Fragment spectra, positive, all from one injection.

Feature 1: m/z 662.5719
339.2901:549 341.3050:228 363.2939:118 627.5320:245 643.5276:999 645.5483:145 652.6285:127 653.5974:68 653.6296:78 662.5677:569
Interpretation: [M+NH4]+ of DG 38:4, C41H72O5 (rule-based lipid annotation). Eluted at 8.1 min.
Annotated peaks: 339.2901 C21H39O3+ | 341.3050 C21H41O3+ | 363.2939 C26H37N+• | 627.5320 C41H71O4+ | 645.5483 C41H73O5+ | 662.5677 precursor

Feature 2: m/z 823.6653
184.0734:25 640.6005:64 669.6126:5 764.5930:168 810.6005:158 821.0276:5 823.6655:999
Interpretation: Ion C46H93N2NaO6P+, likely [M+Na]+ of C46H93N2O6P; structure open. Likely class: Sphingolipids. Estimated probability 0.96. Eluted at 8.1 min.
Annotated peaks: 764.5930 C43H84NNaO6P+ | 823.6655 precursor

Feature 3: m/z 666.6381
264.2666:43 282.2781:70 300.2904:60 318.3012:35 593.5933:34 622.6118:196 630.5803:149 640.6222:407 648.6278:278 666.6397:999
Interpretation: Ion C42H84NO4+, likely [M+H]+ of C42H83NO4; structure open. Likely class: Sphingolipids. Estimated probability 0.94. Eluted at 8.3 min.
Annotated peaks: 282.2781 C18H36NO+ | 300.2904 C18H38NO2+ | 318.3012 C18H40NO3+ | 622.6118 C40H80NO3+ | 640.6222 C40H82NO4+ | 648.6278 C42H82NO3+ | 666.6397 precursor

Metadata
Organism: Mus musculus
Study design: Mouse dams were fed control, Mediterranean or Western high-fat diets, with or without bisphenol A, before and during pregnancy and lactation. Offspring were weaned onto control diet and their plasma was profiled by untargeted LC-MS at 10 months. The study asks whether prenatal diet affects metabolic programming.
Treatment: maternal Mediterranean diet plus BPA
Material: plasma
Time: 10 months
Study: Metabolomics Workbench ST000670 - GNPS - Exposure to high fat diets and bisphenol
Repository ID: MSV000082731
